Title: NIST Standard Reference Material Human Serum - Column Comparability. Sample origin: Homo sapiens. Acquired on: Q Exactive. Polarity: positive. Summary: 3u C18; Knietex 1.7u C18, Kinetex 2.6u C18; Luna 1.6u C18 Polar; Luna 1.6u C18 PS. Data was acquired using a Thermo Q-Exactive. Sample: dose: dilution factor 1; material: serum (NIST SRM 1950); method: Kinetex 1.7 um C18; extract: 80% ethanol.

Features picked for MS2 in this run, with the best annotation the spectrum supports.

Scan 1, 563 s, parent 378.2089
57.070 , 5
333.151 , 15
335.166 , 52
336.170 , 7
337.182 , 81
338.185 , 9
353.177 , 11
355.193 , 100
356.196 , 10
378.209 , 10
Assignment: Not annotated.

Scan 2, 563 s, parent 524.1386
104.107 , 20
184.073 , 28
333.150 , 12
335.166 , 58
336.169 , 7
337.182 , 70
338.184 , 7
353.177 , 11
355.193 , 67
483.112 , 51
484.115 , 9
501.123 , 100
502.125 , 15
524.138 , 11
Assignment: Not annotated.

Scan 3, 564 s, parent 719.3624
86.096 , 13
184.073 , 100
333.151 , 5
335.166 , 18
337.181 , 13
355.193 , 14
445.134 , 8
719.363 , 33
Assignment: No annotation.

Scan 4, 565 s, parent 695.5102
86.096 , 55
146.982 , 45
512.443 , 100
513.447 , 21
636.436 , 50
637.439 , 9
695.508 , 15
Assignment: Ion C37H73N2NaO6P+, likely [M+Na]+ of C37H73N2O6P; structure open. Likely class: Sphingolipids. (p = 1.00).
Peaks: 86.096: C5H12N+; 146.982: C2H5NaO4P+; 512.443: C32H59NNaO2+; 636.436: C34H64NNaO6P+; 695.508: precursor

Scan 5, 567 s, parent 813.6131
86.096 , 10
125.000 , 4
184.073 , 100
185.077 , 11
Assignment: Unassigned.

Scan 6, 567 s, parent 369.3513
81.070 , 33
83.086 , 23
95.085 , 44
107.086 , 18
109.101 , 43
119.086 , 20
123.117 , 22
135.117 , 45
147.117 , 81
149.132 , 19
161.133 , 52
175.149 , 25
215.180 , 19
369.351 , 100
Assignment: Ion formula C27H45+; adduct and structure open. Likely class: Steroids and steroid derivatives. (p = 1.00).
Peaks: 81.070: C6H9+; 83.086: C6H11+; 95.085: C7H11+; 107.086: C8H11+; 109.101: C8H13+; 119.086: C9H11+; 123.117: C9H15+; 135.117: C10H15+; 147.117: C11H15+; 149.132: C11H17+; 161.133: C12H17+; 175.149: C13H19+; 215.180: C16H23+; 369.351: precursor

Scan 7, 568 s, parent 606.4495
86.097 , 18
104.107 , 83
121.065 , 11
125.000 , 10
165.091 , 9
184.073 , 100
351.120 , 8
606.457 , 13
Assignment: Fragments are those of a lysophosphatidylcholine. Mass fits LPC 24:1, C32H64NO7P, as [M+H]+.
Peaks: 86.097: C5H12N+; 104.107: C5H14NO+; 121.065: C8H9O+; 125.000: C2H6O4P+; 165.091: C10H13O2+; 184.073: C5H15NO4P+

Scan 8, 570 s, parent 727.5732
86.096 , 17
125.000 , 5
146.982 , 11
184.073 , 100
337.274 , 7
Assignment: No confident match or formula.

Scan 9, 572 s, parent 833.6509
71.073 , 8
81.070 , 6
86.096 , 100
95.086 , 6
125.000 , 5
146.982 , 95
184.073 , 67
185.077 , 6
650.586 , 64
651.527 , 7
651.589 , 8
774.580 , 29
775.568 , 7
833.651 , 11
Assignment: Ion C47H91N2NaO6P+, likely [M+Na]+ of C47H91N2O6P; structure open. Likely class: Sphingolipids. (p = 0.98).
Peaks: 81.070: C6H9+; 86.096: C5H12N+; 95.086: C7H11+; 146.982: C2H5NaO4P+; 774.580: C44H82NNaO6P+; 833.651: precursor

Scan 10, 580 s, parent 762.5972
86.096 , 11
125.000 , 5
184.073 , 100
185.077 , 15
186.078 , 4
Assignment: Level 3: PC 34:0 | C42H84NO8P | [M+H]+.
Peaks: 86.096: C5H12N+; 125.000: C2H6O4P+; 184.073: C5H15NO4P+

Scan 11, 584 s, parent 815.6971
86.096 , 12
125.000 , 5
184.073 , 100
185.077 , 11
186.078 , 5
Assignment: sphingomyelin; SM 42:1;O2; C47H95N2O6P; [M+H]+. Only the total of carbons and double bonds is known.
Peaks: 86.096: C5H12N+; 125.000: C2H6O4P+; 184.073: C5H15NO4P+

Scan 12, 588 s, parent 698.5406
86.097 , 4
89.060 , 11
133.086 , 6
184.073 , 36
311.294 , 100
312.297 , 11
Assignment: Unknown.

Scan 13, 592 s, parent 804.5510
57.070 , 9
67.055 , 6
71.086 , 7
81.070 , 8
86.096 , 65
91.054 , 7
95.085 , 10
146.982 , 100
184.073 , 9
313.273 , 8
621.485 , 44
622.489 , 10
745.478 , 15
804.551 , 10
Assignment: Ion C44H80NNaO8P+, likely [M+Na]+ of C44H80NO8P; structure open. Likely class: Glycerophospholipids. (p = 0.94).
Peaks: 57.070: C4H9+; 67.055: C5H7+; 71.086: C5H11+; 81.070: C6H9+; 86.096: C5H12N+; 91.054: C7H7+; 95.085: C7H11+; 146.982: C2H5NaO4P+; 313.273: C19H37O3+; 745.478: C41H71NaO8P+; 804.551: precursor

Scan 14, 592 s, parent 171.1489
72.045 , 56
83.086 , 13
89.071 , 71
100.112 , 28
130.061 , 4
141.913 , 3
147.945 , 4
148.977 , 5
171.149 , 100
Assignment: Ion C9H19N2O+, likely [M+H]+ of C9H18N2O; structure open. (p = 0.92).
Peaks: 72.045: C3H6NO+; 83.086: C6H11+; 89.071: C3H9N2O+; 100.112: C6H14N+; 171.149: precursor

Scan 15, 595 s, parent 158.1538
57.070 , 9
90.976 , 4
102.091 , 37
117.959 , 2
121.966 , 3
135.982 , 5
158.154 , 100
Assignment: Ion C9H20NO+, likely [M+H]+ of C9H19NO; structure open. (p = 0.95).
Peaks: 57.070: C4H9+; 102.091: C5H12NO+; 158.154: precursor

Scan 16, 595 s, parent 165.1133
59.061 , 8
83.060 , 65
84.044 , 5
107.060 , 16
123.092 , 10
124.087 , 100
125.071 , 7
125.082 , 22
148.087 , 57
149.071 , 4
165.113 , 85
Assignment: Ion formula C8H13N4+; adduct and structure open. (p = 1.00).
Peaks: 59.061: C2H7N2+; 83.060: C4H7N2+; 107.060: C6H7N2+; 123.092: C7H11N2+; 124.087: C6H10N3+; 125.082: C5H9N4+; 148.087: C8H10N3+; 165.113: precursor

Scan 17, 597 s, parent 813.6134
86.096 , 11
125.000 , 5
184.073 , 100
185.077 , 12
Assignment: No annotation.

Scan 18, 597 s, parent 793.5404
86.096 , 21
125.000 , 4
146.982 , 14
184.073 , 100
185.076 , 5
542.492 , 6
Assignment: No annotation.

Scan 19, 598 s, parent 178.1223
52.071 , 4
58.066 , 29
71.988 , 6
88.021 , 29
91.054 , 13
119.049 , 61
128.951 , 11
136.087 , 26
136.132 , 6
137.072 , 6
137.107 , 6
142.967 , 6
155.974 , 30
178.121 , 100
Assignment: Ion formula C11H16NO+; adduct and structure open. (p = 1.00).
Peaks: 58.066: C3H8N+; 91.054: C7H7+; 119.049: C8H7O+; 178.121: precursor
Possible structures for C11H16NO [M]+ (probability): trimethyl(phenacyl)azanium, C[N+](C)(C)CC(=O)c1ccccc1, p=40%; (2-formylphenyl)methyl-trimethylazanium, C[N+](C)(C)Cc1ccccc1C=O, p=14%; (3-formylphenyl)methyl-trimethylazanium, C[N+](C)(C)Cc1cccc(C=O)c1, p=10%; (4-formylphenyl)methyl-trimethylazanium, C[N+](C)(C)Cc1ccc(C=O)cc1, p=3%; something else, p=33%

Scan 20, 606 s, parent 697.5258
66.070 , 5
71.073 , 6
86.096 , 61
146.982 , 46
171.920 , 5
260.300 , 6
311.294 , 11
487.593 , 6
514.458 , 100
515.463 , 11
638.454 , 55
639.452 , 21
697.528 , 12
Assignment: Lipid SM 32:1;O2 (C37H75N2O6P, [M+Na]+); chains and positions are not fixed. (p = 0.98).
Peaks: 86.096: C5H12N+; 146.982: C2H5NaO4P+; 311.294: C20H39O2+; 514.458: C32H61NNaO2+; 638.454: C34H66NNaO6P+; 697.528: precursor
